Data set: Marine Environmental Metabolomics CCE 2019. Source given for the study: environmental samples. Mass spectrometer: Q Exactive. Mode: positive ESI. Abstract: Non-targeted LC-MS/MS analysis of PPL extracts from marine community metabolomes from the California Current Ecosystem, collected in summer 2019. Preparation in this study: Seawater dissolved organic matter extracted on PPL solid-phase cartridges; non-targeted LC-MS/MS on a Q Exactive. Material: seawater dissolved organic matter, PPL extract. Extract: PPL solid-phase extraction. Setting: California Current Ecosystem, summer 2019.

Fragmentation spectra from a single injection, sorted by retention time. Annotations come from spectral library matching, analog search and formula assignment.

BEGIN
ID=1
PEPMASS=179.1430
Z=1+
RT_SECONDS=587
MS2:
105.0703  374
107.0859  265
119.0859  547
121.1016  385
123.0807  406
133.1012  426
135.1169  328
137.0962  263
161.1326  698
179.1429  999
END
The ion is C12H19O+. Estimated probability 1.00.
Peaks:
  179.1429 = precursor
  161.1326 = C12H17+
  137.0962 = C9H13O+
  135.1169 = C10H15+
  123.0807 = C8H11O+
  121.1016 = C9H13+
  119.0859 = C9H11+
  107.0859 = C8H11+
  105.0703 = C8H9+

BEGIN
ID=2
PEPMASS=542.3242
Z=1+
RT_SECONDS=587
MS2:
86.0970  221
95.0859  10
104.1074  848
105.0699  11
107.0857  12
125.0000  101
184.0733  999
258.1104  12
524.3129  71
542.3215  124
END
Level 3: LPC 20:5 | C28H48NO7P | [M+H]+.
Peaks:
  542.3215 = precursor
  524.3129 = C28H47NO6P+
  184.0733 = C5H15NO4P+
  125.0000 = C2H6O4P+
  104.1074 = C5H14NO+
  86.0970 = C5H12N+

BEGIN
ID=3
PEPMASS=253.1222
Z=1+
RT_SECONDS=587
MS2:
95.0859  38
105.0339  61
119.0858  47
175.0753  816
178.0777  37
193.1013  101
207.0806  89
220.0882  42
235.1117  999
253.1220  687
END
The ion is C17H17O2+. Estimated probability 1.00.
Peaks:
  253.1220 = precursor
  235.1117 = C17H15O+
  207.0806 = C15H11O+
  193.1013 = C15H13+
  175.0753 = C11H11O2+
  119.0858 = C9H11+
  105.0339 = C7H5O+

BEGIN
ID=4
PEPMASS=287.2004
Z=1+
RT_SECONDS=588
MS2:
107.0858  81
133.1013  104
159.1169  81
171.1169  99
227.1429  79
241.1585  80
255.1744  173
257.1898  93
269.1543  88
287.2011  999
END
The ion is C19H27O2+. Estimated probability 1.00.
Peaks:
  287.2011 = precursor
  257.1898 = C18H25O+
  255.1744 = C18H23O+
  241.1585 = C17H21O+
  227.1429 = C16H19O+
  171.1169 = C13H15+
  159.1169 = C12H15+
  107.0858 = C8H11+

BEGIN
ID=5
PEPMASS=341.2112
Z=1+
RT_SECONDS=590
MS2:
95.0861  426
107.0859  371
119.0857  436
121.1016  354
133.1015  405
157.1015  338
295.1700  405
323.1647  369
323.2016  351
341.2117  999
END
The ion is C22H29O3+. Estimated probability 1.00.
Peaks:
  341.2117 = precursor
  323.2016 = C22H27O2+
  295.1700 = C20H23O2+
  121.1016 = C9H13+
  119.0857 = C9H11+
  107.0859 = C8H11+
  95.0861 = C7H11+

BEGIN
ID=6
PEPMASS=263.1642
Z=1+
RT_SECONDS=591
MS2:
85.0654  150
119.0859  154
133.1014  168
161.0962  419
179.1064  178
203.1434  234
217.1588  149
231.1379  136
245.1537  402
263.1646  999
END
The ion is C16H23O3+. Estimated probability 1.00.
Peaks:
  263.1646 = precursor
  245.1537 = C16H21O2+
  231.1379 = C15H19O2+
  217.1588 = C15H21O+
  203.1434 = C14H19O+
  179.1064 = C11H15O2+
  161.0962 = C11H13O+
  119.0859 = C9H11+
  85.0654 = C5H9O+

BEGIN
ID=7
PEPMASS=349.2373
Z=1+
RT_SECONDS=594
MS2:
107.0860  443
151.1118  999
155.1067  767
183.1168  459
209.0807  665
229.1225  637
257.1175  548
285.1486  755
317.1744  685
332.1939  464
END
The ion is C21H33O4+. Estimated probability 0.99.
Possible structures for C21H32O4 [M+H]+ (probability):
  17alpha,21-Dihydroxypregnenolone, CC12CCC(O)CC1=CCC1C2CCC2(C)C1CCC2(O)C(=O)CO, p=0.08
  ACTG-toxin A, CC(C)=CCCC(C)C1=CCC(C)(O)C1CC1=C(O)C(O)CCC1=O, p=0.07
  brassicicene C, COCC1(O)CCC2C1=CC1C(=C(C(C)C)C(=O)C1C)CC(O)C2C, p=0.05
  other, p=0.80
Peaks:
  209.0807 = C11H13O4+
  183.1168 = C14H15+
  155.1067 = C9H15O2+
  151.1118 = C10H15O+
  107.0860 = C8H11+

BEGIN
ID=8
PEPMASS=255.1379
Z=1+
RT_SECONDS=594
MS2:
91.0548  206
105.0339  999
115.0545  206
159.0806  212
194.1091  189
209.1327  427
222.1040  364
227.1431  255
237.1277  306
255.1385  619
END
The ion is C17H19O2+. Estimated probability 1.00.
Peaks:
  255.1385 = precursor
  237.1277 = C17H17O+
  227.1431 = C16H19O+
  222.1040 = C16H14O+•
  209.1327 = C16H17+
  194.1091 = C15H14+•
  159.0806 = C11H11O+
  115.0545 = C9H7+
  105.0339 = C7H5O+
  91.0548 = C7H7+

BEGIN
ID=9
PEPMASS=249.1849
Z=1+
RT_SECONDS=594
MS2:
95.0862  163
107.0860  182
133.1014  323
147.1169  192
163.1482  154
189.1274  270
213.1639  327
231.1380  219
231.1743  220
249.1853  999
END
The ion is C16H25O2+. Estimated probability 1.00.
Peaks:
  249.1853 = precursor
  231.1743 = C16H23O+
  213.1639 = C16H21+
  189.1274 = C13H17O+
  163.1482 = C12H19+
  147.1169 = C11H15+
  107.0860 = C8H11+
  95.0862 = C7H11+

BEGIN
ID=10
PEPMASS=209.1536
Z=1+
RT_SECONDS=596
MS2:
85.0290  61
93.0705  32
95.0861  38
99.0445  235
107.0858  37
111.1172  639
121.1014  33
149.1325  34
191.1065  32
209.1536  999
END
The ion is C13H21O2+. Estimated probability 1.00.
Peaks:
  209.1536 = precursor
  149.1325 = C11H17+
  121.1014 = C9H13+
  111.1172 = C8H15+
  107.0858 = C8H11+
  99.0445 = C5H7O2+
  95.0861 = C7H11+
  93.0705 = C7H9+
  85.0290 = C4H5O2+

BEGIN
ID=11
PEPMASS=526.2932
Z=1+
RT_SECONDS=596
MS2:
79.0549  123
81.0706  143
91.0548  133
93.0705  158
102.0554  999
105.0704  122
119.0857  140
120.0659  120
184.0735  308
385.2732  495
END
The ion is C27H45NO7P+. Estimated probability 1.00.
Peaks:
  184.0735 = C5H15NO4P+
  120.0659 = C4H10NO3+
  119.0857 = C9H11+
  105.0704 = C8H9+
  102.0554 = C4H8NO2+
  93.0705 = C7H9+
  91.0548 = C7H7+
  81.0706 = C6H9+
  79.0549 = C6H7+

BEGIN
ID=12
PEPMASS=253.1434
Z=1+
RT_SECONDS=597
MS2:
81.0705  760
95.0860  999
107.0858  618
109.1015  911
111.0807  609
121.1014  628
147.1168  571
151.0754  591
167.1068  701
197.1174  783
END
The ion is C14H21O4+. Estimated probability 1.00.
Peaks:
  197.1174 = C11H17O3+
  167.1068 = C10H15O2+
  151.0754 = C9H11O2+
  147.1168 = C11H15+
  121.1014 = C9H13+
  111.0807 = C7H11O+
  109.1015 = C8H13+
  107.0858 = C8H11+
  95.0860 = C7H11+
  81.0705 = C6H9+

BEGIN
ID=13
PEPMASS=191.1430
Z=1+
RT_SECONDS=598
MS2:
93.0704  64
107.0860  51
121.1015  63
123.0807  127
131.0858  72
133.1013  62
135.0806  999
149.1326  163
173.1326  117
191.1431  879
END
The ion is C13H19O+. Estimated probability 1.00.
Possible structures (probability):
  4-(2,6,6-trimethylcyclohex-2-en-1-ylidene)but-3-en-2-one, CC(=O)C=C=C1C(C)=CCCC1(C)C as [M+H]+, p=0.13
  hydroxy-beta-ionone, CC(=O)C=CC1=C(C)CC(O)CC1(C)C as [M+H-H2O]+, p=0.06
  other, p=0.81
Peaks:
  191.1431 = precursor
  173.1326 = C13H17+
  149.1326 = C11H17+
  135.0806 = C9H11O+
  131.0858 = C10H11+
  123.0807 = C8H11O+
  121.1015 = C9H13+
  107.0860 = C8H11+
  93.0704 = C7H9+

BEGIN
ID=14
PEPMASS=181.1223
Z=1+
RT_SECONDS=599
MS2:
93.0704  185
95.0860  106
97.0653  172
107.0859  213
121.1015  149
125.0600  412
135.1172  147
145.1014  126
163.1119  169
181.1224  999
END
The ion is C11H17O2+. Estimated probability 1.00.
Peaks:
  181.1224 = precursor
  163.1119 = C11H15O+
  135.1172 = C10H15+
  125.0600 = C7H9O2+
  121.1015 = C9H13+
  107.0859 = C8H11+
  97.0653 = C6H9O+
  95.0860 = C7H11+
  93.0704 = C7H9+

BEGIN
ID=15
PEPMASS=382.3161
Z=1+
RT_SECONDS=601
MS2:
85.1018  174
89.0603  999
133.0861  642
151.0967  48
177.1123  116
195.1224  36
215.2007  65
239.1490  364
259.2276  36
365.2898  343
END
Ion C19H44NO6+, likely [M+NH4]+ of C19H40O6; structure open. Estimated probability 1.00.
Possible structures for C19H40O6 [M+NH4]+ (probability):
  3,6,9,12,15-Pentaoxatetracosan-1-ol, CCCCCCCCCOCCOCCOCCOCCOCCO, p=0.30
  CC(C)CCCCCCOCCOCCOCCOCCOCCO, p=0.05
  CCCCCC(C)CCOCCOCCOCCOCCOCCO, p=0.03
  other, p=0.62
Peaks:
  365.2898 = C19H41O6+
  239.1490 = C10H23O6+
  177.1123 = C8H17O4+
  151.0967 = C6H15O4+
  89.0603 = C4H9O2+
  85.1018 = C6H13+

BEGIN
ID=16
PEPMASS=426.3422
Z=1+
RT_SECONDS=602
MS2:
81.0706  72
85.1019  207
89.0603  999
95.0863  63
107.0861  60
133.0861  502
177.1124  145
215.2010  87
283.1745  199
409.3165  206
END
Ion C21H48NO7+, likely [M+NH4]+ of C21H44O7; structure open. Estimated probability 0.97.
Possible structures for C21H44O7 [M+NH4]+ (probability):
  CCCCCCCCCOCCOCCOCCOCCOCCOCCO, p=0.49
  other, p=0.51
Peaks:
  409.3165 = C21H45O7+
  215.2010 = C13H27O2+
  177.1124 = C8H17O4+
  107.0861 = C8H11+
  95.0863 = C7H11+
  89.0603 = C4H9O2+
  85.1019 = C6H13+
  81.0706 = C6H9+

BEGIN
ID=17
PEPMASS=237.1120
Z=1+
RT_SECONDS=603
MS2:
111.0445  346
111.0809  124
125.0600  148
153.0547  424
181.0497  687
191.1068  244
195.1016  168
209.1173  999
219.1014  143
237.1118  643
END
The ion is C13H17O4+. Estimated probability 0.99.
Peaks:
  237.1118 = precursor
  219.1014 = C13H15O3+
  209.1173 = C12H17O3+
  195.1016 = C11H15O3+
  191.1068 = C12H15O2+
  181.0497 = C9H9O4+
  153.0547 = C8H9O3+
  125.0600 = C7H9O2+
  111.0809 = C7H11O+
  111.0445 = C6H7O2+

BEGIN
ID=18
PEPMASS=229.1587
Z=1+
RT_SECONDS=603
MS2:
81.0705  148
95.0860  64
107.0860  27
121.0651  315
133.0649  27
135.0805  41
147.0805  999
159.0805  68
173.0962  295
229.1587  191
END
The ion is C16H21O+. Estimated probability 1.00.
Peaks:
  229.1587 = precursor
  173.0962 = C12H13O+
  159.0805 = C11H11O+
  147.0805 = C10H11O+
  135.0805 = C9H11O+
  121.0651 = C8H9O+
  95.0860 = C7H11+
  81.0705 = C6H9+

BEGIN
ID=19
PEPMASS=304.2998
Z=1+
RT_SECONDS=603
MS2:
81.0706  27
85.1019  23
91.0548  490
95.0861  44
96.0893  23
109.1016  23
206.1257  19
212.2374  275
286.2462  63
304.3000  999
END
Benzododecinium, CCCCCCCCCCCC[N+](C)(C)Cc1ccccc1 or a close isomer (C21H38N, [M]+). Likely class: Benzene and substituted derivatives. Estimated probability 0.93.
Possible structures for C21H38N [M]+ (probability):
  Benzododecinium, CCCCCCCCCCCC[N+](C)(C)Cc1ccccc1, p=0.93
  other, p=0.07
Peaks:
  304.3000 = precursor
  212.2374 = C14H30N+
  109.1016 = C8H13+
  95.0861 = C7H11+
  91.0548 = C7H7+
  85.1019 = C6H13+
  81.0706 = C6H9+

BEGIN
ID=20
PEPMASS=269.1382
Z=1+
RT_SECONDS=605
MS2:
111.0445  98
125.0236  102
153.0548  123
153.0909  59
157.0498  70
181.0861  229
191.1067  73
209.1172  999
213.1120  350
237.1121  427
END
Ion C14H21O5+, likely [M+H]+ of C14H20O5; structure open. Estimated probability 0.93.
Peaks:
  237.1121 = C13H17O4+
  213.1120 = C11H17O4+
  209.1172 = C12H17O3+
  191.1067 = C12H15O2+
  181.0861 = C10H13O3+
  157.0498 = C7H9O4+
  153.0909 = C9H13O2+
  153.0548 = C8H9O3+
  125.0236 = C6H5O3+
  111.0445 = C6H7O2+

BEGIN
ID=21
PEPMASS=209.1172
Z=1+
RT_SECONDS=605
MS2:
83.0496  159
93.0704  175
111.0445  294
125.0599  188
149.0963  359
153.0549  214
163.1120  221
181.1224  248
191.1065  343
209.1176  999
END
The ion is C12H17O3+. Estimated probability 1.00.
Peaks:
  209.1176 = precursor
  191.1065 = C12H15O2+
  181.1224 = C11H17O2+
  163.1120 = C11H15O+
  153.0549 = C8H9O3+
  149.0963 = C10H13O+
  125.0599 = C7H9O2+
  111.0445 = C6H7O2+
  93.0704 = C7H9+
  83.0496 = C5H7O+

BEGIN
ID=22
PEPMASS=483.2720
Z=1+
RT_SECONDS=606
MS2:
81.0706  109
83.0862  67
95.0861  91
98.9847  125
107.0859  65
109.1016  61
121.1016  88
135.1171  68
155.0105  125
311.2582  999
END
Ion C22H44O9P+, likely [M+H]+ of C22H43O9P; structure open. Likely class: Glycerophospholipids. Estimated probability 0.96.
Peaks:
  311.2582 = C19H35O3+
  155.0105 = C3H8O5P+
  135.1171 = C10H15+
  121.1016 = C9H13+
  109.1016 = C8H13+
  107.0859 = C8H11+
  98.9847 = H4O4P+
  95.0861 = C7H11+
  83.0862 = C6H11+
  81.0706 = C6H9+

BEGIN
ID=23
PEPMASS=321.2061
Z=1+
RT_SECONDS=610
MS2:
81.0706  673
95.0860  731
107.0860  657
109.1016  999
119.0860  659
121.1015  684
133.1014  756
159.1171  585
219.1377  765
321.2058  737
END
The ion is C19H29O4+. Estimated probability 1.00.
Peaks:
  321.2058 = precursor
  219.1377 = C14H19O2+
  159.1171 = C12H15+
  121.1015 = C9H13+
  119.0860 = C9H11+
  109.1016 = C8H13+
  107.0860 = C8H11+
  95.0860 = C7H11+
  81.0706 = C6H9+

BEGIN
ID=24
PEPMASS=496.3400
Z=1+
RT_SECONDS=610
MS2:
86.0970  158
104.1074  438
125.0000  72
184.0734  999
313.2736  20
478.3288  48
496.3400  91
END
LPC 16:0, C24H50NO7P, [M+H]+; lysophosphatidylcholine by its class-specific fragments.
Peaks:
  496.3400 = precursor
  478.3288 = C24H49NO6P+
  184.0734 = C5H15NO4P+
  125.0000 = C2H6O4P+
  104.1074 = C5H14NO+
  86.0970 = C5H12N+

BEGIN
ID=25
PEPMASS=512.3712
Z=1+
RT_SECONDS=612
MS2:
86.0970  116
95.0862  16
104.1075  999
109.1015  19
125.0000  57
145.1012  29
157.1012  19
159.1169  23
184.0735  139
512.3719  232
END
The ion is C25H55NO7P+. Estimated probability 0.96.
Peaks:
  512.3719 = precursor
  184.0735 = C5H15NO4P+
  125.0000 = C2H6O4P+
  104.1075 = C5H14NO+
  86.0970 = C5H12N+

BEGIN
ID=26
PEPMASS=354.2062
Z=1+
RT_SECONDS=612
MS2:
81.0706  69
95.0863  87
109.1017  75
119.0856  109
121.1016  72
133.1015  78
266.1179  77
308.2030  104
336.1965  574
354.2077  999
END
The ion is C22H28NO3+. Estimated probability 1.00.
Peaks:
  354.2077 = precursor
  336.1965 = C22H26NO2+
  266.1179 = C17H16NO2+
  121.1016 = C9H13+
  119.0856 = C9H11+
  109.1017 = C8H13+
  95.0863 = C7H11+
  81.0706 = C6H9+

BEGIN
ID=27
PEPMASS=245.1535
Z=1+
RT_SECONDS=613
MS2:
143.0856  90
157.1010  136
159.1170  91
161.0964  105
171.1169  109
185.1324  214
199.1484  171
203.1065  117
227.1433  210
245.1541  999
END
The ion is C16H21O2+. Estimated probability 1.00.
Peaks:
  245.1541 = precursor
  227.1433 = C16H19O+
  203.1065 = C13H15O2+
  199.1484 = C15H19+
  185.1324 = C14H17+
  171.1169 = C13H15+
  161.0964 = C11H13O+
  159.1170 = C12H15+
  143.0856 = C11H11+

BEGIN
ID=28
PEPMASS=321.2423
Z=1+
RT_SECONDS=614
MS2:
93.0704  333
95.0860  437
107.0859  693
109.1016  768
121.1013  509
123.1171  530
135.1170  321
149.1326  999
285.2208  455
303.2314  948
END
Ion C20H33O3+, likely [M+H]+ of C20H32O3; structure open. Estimated probability 0.83.
Peaks:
  149.1326 = C11H17+
  135.1170 = C10H15+
  123.1171 = C9H15+
  121.1013 = C9H13+
  109.1016 = C8H13+
  107.0859 = C8H11+
  95.0860 = C7H11+
  93.0704 = C7H9+

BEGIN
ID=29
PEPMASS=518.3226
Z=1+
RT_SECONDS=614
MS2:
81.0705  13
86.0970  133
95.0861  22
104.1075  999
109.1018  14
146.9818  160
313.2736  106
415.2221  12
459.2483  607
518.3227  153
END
LPC 16:0, C24H50NO7P, [M+Na]+ (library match).
Peaks:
  518.3227 = precursor
  459.2483 = C21H41NaO7P+
  415.2221 = C19H37NaO6P+
  313.2736 = C19H37O3+
  146.9818 = C2H5NaO4P+
  109.1018 = C8H13+
  104.1075 = C5H14NO+
  95.0861 = C7H11+
  86.0970 = C5H12N+
  81.0705 = C6H9+

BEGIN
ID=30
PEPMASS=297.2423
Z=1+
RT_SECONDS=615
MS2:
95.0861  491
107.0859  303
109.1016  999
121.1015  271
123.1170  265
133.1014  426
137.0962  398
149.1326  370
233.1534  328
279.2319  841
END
The ion is C18H33O3+. Estimated probability 0.99.
Peaks:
  279.2319 = C18H31O2+
  149.1326 = C11H17+
  137.0962 = C9H13O+
  123.1170 = C9H15+
  121.1015 = C9H13+
  109.1016 = C8H13+
  107.0859 = C8H11+
  95.0861 = C7H11+

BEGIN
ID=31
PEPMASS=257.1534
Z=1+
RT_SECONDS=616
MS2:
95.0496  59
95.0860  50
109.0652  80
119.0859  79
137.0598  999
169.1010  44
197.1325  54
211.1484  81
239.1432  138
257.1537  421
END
The ion is C17H21O2+. Estimated probability 0.99.
Peaks:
  257.1537 = precursor
  239.1432 = C17H19O+
  211.1484 = C16H19+
  197.1325 = C15H17+
  169.1010 = C13H13+
  137.0598 = C8H9O2+
  119.0859 = C9H11+
  109.0652 = C7H9O+
  95.0860 = C7H11+
  95.0496 = C6H7O+

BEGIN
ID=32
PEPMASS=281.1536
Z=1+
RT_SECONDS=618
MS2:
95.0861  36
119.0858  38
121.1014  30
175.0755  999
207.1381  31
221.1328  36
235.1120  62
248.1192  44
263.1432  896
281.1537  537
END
The ion is C19H21O2+. Estimated probability 1.00.
Peaks:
  281.1537 = precursor
  263.1432 = C19H19O+
  235.1120 = C17H15O+
  175.0755 = C11H11O2+

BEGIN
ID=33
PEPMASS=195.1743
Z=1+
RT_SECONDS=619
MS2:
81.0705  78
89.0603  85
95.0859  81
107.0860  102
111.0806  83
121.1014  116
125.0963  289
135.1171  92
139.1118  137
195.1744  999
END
The ion is C13H23O+. Estimated probability 1.00.
Peaks:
  195.1744 = precursor
  139.1118 = C9H15O+
  135.1171 = C10H15+
  125.0963 = C8H13O+
  121.1014 = C9H13+
  111.0806 = C7H11O+
  107.0860 = C8H11+
  95.0859 = C7H11+
  81.0705 = C6H9+

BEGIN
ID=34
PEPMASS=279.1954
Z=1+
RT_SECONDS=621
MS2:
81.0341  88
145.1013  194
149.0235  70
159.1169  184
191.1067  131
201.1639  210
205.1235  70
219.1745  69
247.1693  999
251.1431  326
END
The ion is C17H27O3+. Estimated probability 0.99.
Peaks:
  247.1693 = C16H23O2+
  219.1745 = C15H23O+
  205.1235 = C13H17O2+
  201.1639 = C15H21+
  191.1067 = C12H15O2+
  159.1169 = C12H15+
  81.0341 = C5H5O+

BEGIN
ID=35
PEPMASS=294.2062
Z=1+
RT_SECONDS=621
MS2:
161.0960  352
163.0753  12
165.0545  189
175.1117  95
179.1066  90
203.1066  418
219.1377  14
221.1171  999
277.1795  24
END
The ion is C17H28NO3+. Estimated probability 1.00.
Peaks:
  221.1171 = C13H17O3+
  179.1066 = C11H15O2+
  175.1117 = C12H15O+
  165.0545 = C9H9O3+
  161.0960 = C11H13O+

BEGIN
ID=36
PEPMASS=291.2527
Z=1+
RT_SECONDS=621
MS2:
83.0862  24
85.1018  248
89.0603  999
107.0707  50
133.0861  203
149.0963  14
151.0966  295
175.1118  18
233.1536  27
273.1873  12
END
Ion C16H35O4+, likely [M+H]+ of C16H34O4; structure open. Estimated probability 1.00.
Possible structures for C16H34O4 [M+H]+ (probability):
  2-[2-(2-decoxyethoxy)ethoxy]ethanol, CCCCCCCCCCOCCOCCOCCO, p=0.30
  2-[2-[2-(8-methylnonoxy)ethoxy]ethoxy]ethanol, CC(C)CCCCCCCOCCOCCOCCO, p=0.16
  2-[2-[2-(7-methylnonoxy)ethoxy]ethoxy]ethanol, CCC(C)CCCCCCOCCOCCOCCO, p=0.06
  2-[2-[2-(3-methylnonoxy)ethoxy]ethoxy]ethanol, CCCCCCC(C)CCOCCOCCOCCO, p=0.06
  other, p=0.42
Peaks:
  151.0966 = C6H15O4+
  107.0707 = C4H11O3+
  85.1018 = C6H13+

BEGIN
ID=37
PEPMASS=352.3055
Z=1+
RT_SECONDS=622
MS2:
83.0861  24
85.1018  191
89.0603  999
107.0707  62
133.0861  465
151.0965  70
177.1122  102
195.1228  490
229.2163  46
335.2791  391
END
Ion C18H42NO5+, likely [M+NH4]+ of C18H38O5; structure open. Likely class: Organooxygen compounds. Estimated probability 0.99.
Possible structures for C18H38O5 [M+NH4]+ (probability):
  2-[2-[2-(2-decoxyethoxy)ethoxy]ethoxy]ethanol, CCCCCCCCCCOCCOCCOCCOCCO, p=0.37
  2-[2-[2-[2-(8-methylnonoxy)ethoxy]ethoxy]ethoxy]ethanol, CC(C)CCCCCCCOCCOCCOCCOCCO, p=0.05
  other, p=0.58
Peaks:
  335.2791 = C18H39O5+
  195.1228 = C8H19O5+
  151.0965 = C6H15O4+
  107.0707 = C4H11O3+
  85.1018 = C6H13+

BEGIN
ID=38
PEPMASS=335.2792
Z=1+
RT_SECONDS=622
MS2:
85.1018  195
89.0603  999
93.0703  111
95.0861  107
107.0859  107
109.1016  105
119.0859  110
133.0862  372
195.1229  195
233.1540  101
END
Ion C18H39O5+, likely [M+H]+ of C18H38O5; structure open. Likely class: Organooxygen compounds. Estimated probability 0.94.
Possible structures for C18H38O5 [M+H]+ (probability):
  2-[2-[2-(2-decoxyethoxy)ethoxy]ethoxy]ethanol, CCCCCCCCCCOCCOCCOCCOCCO, p=0.17
  other, p=0.83
Peaks:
  195.1229 = C8H19O5+
  119.0859 = C9H11+
  109.1016 = C8H13+
  107.0859 = C8H11+
  95.0861 = C7H11+
  93.0703 = C7H9+
  85.1018 = C6H13+
